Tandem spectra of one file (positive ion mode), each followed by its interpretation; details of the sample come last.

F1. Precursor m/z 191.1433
53.9840,"172"
59.0497,"169"
63.0776,"204"
67.0546,"757" = C5H7+
79.0545,"766" = C6H7+
81.0702,"1738" = C6H9+
83.0857,"274"
91.0543,"917" = C7H7+
91.8883,"260"
93.0701,"2876" = C7H9+ loss of C6H10O
95.0490,"393" = C6H7O+ loss of C7H12
95.0858,"1368" = C7H11+ loss of C6H8O
97.0648,"329" = C6H9O+ loss of C7H10
105.0701,"663" = C8H9+ loss of C5H10O
107.0856,"2771" = C8H11+ loss of C5H8O
109.0651,"567" = C7H9O+ loss of C6H10
111.0807,"304" = C7H11O+ loss of C6H8
117.0701,"580" = C9H9+ loss of C4H10O
119.0860,"510" = C9H11+ loss of C4H8O
121.1014,"533" = C9H13+ loss of C4H6O
131.0858,"3215" = C10H11+ loss of C3H8O
133.1011,"341" = C10H13+ loss of C3H6O
145.1017,"900" = C11H13+ loss of C2H6O
147.1169,"2051" = C11H15+ loss of C2H4O
149.1327,"446" = C11H17+ loss of C2H2O
163.1485,"473" = C12H19+ loss of CO
173.1329,"7480" = C13H17+ loss of H2O
191.1432,"10000" = C13H19O+ (precursor)
Result: The ion is C13H19O+. Estimated probability 1.00. RT = 10.3 min

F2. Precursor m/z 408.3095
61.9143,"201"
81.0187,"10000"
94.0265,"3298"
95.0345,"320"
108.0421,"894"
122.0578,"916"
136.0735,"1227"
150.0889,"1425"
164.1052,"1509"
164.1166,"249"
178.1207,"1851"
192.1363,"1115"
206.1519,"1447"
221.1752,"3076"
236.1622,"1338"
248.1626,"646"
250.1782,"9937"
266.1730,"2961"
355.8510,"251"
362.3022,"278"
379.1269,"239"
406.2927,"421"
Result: Unassigned. RT = 10.2 min

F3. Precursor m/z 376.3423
57.0705,"4424"
67.0548,"908"
69.0702,"891"
71.0859,"3911" = C5H11+
81.0702,"2900" = C6H9+
83.0858,"1512" = C6H11+
85.1014,"2844" = C6H13+
95.0857,"4468" = C7H11+
97.1014,"1915" = C7H13+
109.1016,"2510" = C8H13+
111.1171,"806" = C8H15+
123.1171,"844" = C9H15+
213.1899,"679"
218.7491,"678"
235.8674,"673"
267.2683,"1851" = C18H35O+
330.8585,"788"
335.2567,"710"
341.3058,"10000" = C21H41O3+ loss of H2O + NH3
357.6627,"853"
Result: C21H42O4, [M+NH4]+: MG 18:0 or an isomer (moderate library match). (monoacylglycerol). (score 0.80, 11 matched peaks). RT = 10.4 min

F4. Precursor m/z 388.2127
59.0501,"449" = C3H7O+
74.0967,"1097" = C4H12N+
105.0338,"2267" = C7H5O+
163.0757,"10000" = C10H11O2+
361.9579,"511"
Result: The ion is C22H30NO5+. Estimated probability 0.90. RT = 9.3 min

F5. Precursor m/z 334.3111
55.0548,"901" = C4H7+
67.0547,"5161" = C5H7+
69.0703,"2427" = C5H9+
79.0546,"809" = C6H7+
81.0702,"8896" = C6H9+
83.0856,"1542" = C6H11+
93.0699,"2242" = C7H9+
95.0857,"10000" = C7H11+
97.1013,"1641" = C7H13+
105.0701,"791" = C8H9+
107.0856,"1997" = C8H11+
109.1013,"7407" = C8H13+
121.1012,"3083" = C9H13+
123.1171,"3606" = C9H15+
133.1012,"865" = C10H13+
135.1171,"3293" = C10H15+
137.1328,"1504" = C10H17+
145.1012,"1072" = C11H13+
147.1172,"689" = C11H15+
149.1325,"1877" = C11H17+
151.1485,"768" = C11H19+
159.1176,"964" = C12H15+
163.1485,"992" = C12H19+
187.1477,"725"
235.2056,"688" = C16H27O+ loss of C6H13N
299.2747,"735" = C22H35+ loss of H2O + NH3
317.2843,"9980" = C22H37O+ loss of NH3
334.3121,"4634" = C22H40NO+ (precursor)
Result: The ion is C22H40NO+. Likely class: Fatty Acyls. Estimated probability 1.00. RT = 10.3 min

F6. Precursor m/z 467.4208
56.0500,"270"
57.0340,"152"
67.0547,"270"
69.0340,"750" = C4H5O+
71.0859,"198"
72.0813,"393"
83.0493,"354"
84.0810,"5449" = C5H10N+
91.8861,"221"
91.8913,"238"
102.0915,"5039" = C5H12NO+
103.9449,"206"
111.0911,"214"
129.0549,"525" = C6H9O3+
130.0865,"10000" = C6H12NO2+
265.2528,"259"
279.3223,"190"
Result: Best formula C28H54N2O3 as [M+H]+; not identified further. RT = 9.9 min

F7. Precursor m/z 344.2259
55.0184,"4009" = C3H3O+
57.0705,"7134" = C4H9+
68.9382,"335"
71.0859,"4680" = C5H11+
73.0288,"10000" = C3H5O2+
74.0968,"565" = C4H12N+
85.1015,"3079" = C6H13+
95.0148,"299"
99.1173,"331"
105.0006,"6919" = C3H5O2S+
123.0113,"566" = C3H7O3S+
158.0273,"2485" = C6H8NO2S+
270.7575,"438"
Result: Ion C18H34NO3S+, likely [M+H]+ of C18H33NO3S; structure open. Estimated probability 0.71. RT = 9.6 min.
Possible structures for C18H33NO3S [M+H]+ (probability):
  0.15 CCCCCCCCCCCCOC(=O)CCS(=O)CCC#N (in silico)
  0.85 not listed

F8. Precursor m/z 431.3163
55.0547,"854" = C4H7+
81.0702,"859" = C6H9+
95.0857,"2185" = C7H11+
97.0649,"10000" = C6H9O+
97.1013,"1069" = C7H13+
107.0859,"1227" = C8H11+
109.0646,"1085" = C7H9O+
109.1015,"1774" = C8H13+
119.0858,"870" = C9H11+
121.0651,"1115" = C8H9O+
121.1012,"1195" = C9H13+
125.0601,"838" = C7H9O2+
149.0960,"1021" = C10H13O+
159.1171,"1254" = C12H15+
161.0962,"1256" = C11H13O+
169.0273,"765"
175.1120,"865" = C12H15O+
175.1483,"902" = C13H19+
177.1273,"4197" = C12H17O+
185.1326,"848" = C14H17+
197.1316,"723"
215.1437,"720" = C15H19O+
269.1906,"1169" = C19H25O+
297.2219,"769" = C21H29O+
377.2852,"1730" = C27H37O+ loss of 3 H2O
395.2956,"7192" = C27H39O2+ loss of 2 H2O
413.3080,"1750"
431.3172,"4797" = C27H43O4+ (precursor)
Result: The ion is C27H43O4+. Likely class: Steroids and steroid derivatives. Estimated probability 1.00. RT = 8.9 min

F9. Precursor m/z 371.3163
55.0549,"656" = C4H7+
57.0704,"1976" = C4H9+ (*CCCC)
71.0859,"3103" = C5H11+
83.0495,"876" = C5H7O+
101.0599,"5811" = C5H9O2+
111.0442,"7710" = C6H7O2+
129.0549,"10000" = C6H9O3+
134.9079,"234"
140.0532,"229"
147.0654,"8389" = C6H11O4+
Result: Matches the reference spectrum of Di(2-ethylhexyl) adipate. Formula C22H42O4, ion [M+H]+, structure CCCCC(CC)COC(=O)CCCCC(=O)OCC(CC)CCCC. Compound class: Lipids and lipid-like molecules > Fatty Acyls. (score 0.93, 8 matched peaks). RT = 10.7 min

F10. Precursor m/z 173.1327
67.0546,"233" = C5H7+
75.9814,"89"
79.0545,"212" = C6H7+ loss of C7H10
81.0702,"212" = C6H9+ loss of C7H8
86.0968,"220"
91.0544,"619" = C7H7+ loss of C6H10
93.0699,"336" = C7H9+ loss of C6H8
95.0860,"240" = C7H11+ loss of C6H6
100.1123,"1608"
105.0700,"406" = C8H9+ loss of C5H8
107.0860,"129"
117.0702,"663" = C9H9+ loss of C4H8
118.1480,"101"
119.0854,"317" = C9H11+ loss of C4H6
122.0193,"136"
128.1435,"949"
131.0858,"4880" = C10H11+ loss of C3H6
132.0041,"163"
145.1014,"1045" = C11H13+ loss of C2H4
149.9407,"121"
150.0143,"311"
171.1181,"143"
173.1327,"10000" = C13H17+ (precursor)
Result: The ion is C13H17+. Estimated probability 0.99. RT = 10.2 min

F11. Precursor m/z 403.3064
55.0549,"865" = C4H7+
57.0341,"1101" = C3H5O+
57.0704,"3000" = C4H9+
61.0289,"808" = C2H5O2+
67.0546,"1068" = C5H7+
69.0339,"10000" = C4H5O+
69.0703,"828" = C5H9+
71.0859,"2085" = C5H11+
73.0290,"568" = C3H5O2+
81.0338,"2046" = C5H5O+
81.0701,"1329" = C6H9+
83.0493,"3042" = C5H7O+
83.0858,"1641" = C6H11+
85.0286,"1913" = C4H5O2+
85.1014,"1292" = C6H13+
87.0443,"681" = C4H7O2+
95.0857,"3206" = C7H11+
97.1015,"900" = C7H13+
99.0441,"1327" = C5H7O2+
109.1015,"1495" = C8H13+
111.0443,"2583" = C6H7O2+
123.1171,"894" = C9H15+
129.0183,"3743" = C5H5O4+
129.0548,"5659" = C6H9O3+
147.0651,"2712" = C6H11O4+
157.0136,"1196"
185.0812,"1337" = C9H13O4+
385.2958,"1769" = C22H41O5+ loss of H2O
Result: The ion is C22H43O6+. Estimated probability 1.00. RT = 9.9 min.
Possible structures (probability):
  0.30 Span 40, CCCCCCCCCCCCCCCC(=O)OCC(O)C1OCC(O)C1O as [M+H]+
  0.16 CCCCCCCCCCCCCCCC(=O)OC(CO)C(O)C(O)C(O)CO as [M+H-H2O]+
  0.16 CCCCCCCCCCCCCCCC(=O)OC(C(O)CO)C(O)C(O)CO as [M+H-H2O]+
  0.09 2,3,4,5,6-pentahydroxyhexyl hexadecanoate, CCCCCCCCCCCCCCCC(=O)OCC(O)C(O)C(O)C(O)CO as [M+H-H2O]+
  0.04 (3,4,5-trihydroxyoxan-2-yl)methyl hexadecanoate, CCCCCCCCCCCCCCCC(=O)OCC1OCC(O)C(O)C1O as [M+H]+
  0.25 not listed

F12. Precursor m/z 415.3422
55.0549,"908" = C4H7+
57.0340,"9736" = C3H5O+
57.0704,"6328" = C4H9+
67.0546,"1704" = C5H7+
69.0704,"1655" = C5H9+
71.0859,"5127" = C5H11+
75.0445,"10000" = C3H7O2+
81.0701,"4658" = C6H9+
83.0493,"715" = C5H7O+
83.0856,"2898" = C6H11+
85.1014,"3337" = C6H13+
87.0441,"705" = C4H7O2+
95.0857,"7017" = C7H11+
97.1013,"3518" = C7H13+
109.1012,"2957" = C8H13+
111.1169,"2358" = C8H15+
114.9217,"558"
119.0861,"1326" = C9H11+
123.1170,"2139" = C9H15+
131.0703,"2959" = C6H11O3+
135.1169,"643" = C10H15+
137.1328,"943" = C10H17+
162.8843,"570"
221.0821,"575"
267.2679,"1092" = C18H35O+
340.2422,"605"
341.3075,"839"
415.3441,"1329" = C24H47O5+ (precursor)
Result: The ion is C24H47O5+. Likely class: Glycerolipids. Estimated probability 0.99. RT = 10.1 min

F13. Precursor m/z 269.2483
55.0548,"2474" = C4H7+
57.0704,"3704" = C4H9+
67.0547,"1613" = C5H7+
69.0703,"5913" = C5H9+
71.0858,"3594" = C5H11+
81.0702,"5708" = C6H9+
83.0858,"4729" = C6H11+
85.1013,"2469" = C6H13+
93.0700,"2402" = C7H9+
95.0857,"6045" = C7H11+
97.0652,"1055" = C6H9O+
97.1014,"3179" = C7H13+
107.0857,"2507" = C8H11+
109.1012,"4587" = C8H13+
111.0441,"1875"
111.0806,"1536" = C7H11O+
111.1173,"1803" = C8H15+
121.1013,"3367" = C9H13+
123.1172,"2595" = C9H15+
135.1168,"3564" = C10H15+
137.1325,"1764" = C10H17+
149.1327,"2842"
163.1481,"1881"
177.1635,"1097"
219.2112,"2196" = C16H27+ loss of CH6O2
228.2328,"5474"
237.2214,"2219" = C16H29O+ loss of CH4O
269.2474,"10000" = C17H33O2+ (precursor)
Result: The ion is C17H33O2+. Estimated probability 0.99. RT = 9.7 min

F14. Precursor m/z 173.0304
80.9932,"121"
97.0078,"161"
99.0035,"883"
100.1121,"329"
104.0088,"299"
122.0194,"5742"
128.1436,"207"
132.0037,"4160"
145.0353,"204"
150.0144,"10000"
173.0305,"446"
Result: Not annotated. RT = 7.5 min

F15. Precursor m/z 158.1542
56.9653,"87"
57.0705,"549" = C4H9+
70.0655,"78"
72.0811,"280" = C4H10N+ loss of C5H10O
74.9379,"51"
78.9974,"169"
97.0077,"487"
97.0646,"64"
98.0966,"266" = C6H12N+ loss of C3H8O
102.0915,"3091" = C5H12NO+ loss of C4H8
106.9922,"1015"
115.9643,"114"
116.1070,"66"
116.9680,"83"
125.0026,"1174"
130.1225,"54"
141.1390,"67"
158.1542,"10000" = C9H20NO+ (precursor)
Result: The ion is C9H20NO+. Estimated probability 1.00. RT = 6.0 min

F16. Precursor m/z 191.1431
69.0703,"108"
105.9633,"214"
107.0493,"5024" = C7H7O+ loss of C6H12
116.9663,"163"
121.0650,"2106" = C8H9O+ loss of C5H10
135.0806,"10000" = C9H11O+ loss of C4H8
139.9825,"350"
145.1014,"105"
149.0964,"5132" = C10H13O+ loss of C3H6
150.0144,"126"
167.9773,"507"
191.1433,"1257" = C13H19O+ (precursor)
Result: The ion is C13H19O+. Estimated probability 1.00. RT = 7.2 min

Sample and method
Organism or sample type: Mus musculus
Mass spectrometer: Q Exactive
Preparation in this study: Microflow LC on a Q Exactive.
Study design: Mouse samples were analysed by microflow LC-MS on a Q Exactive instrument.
This injection: method: microflow LC, Q Exactive
Project: 07192021 samples QE data
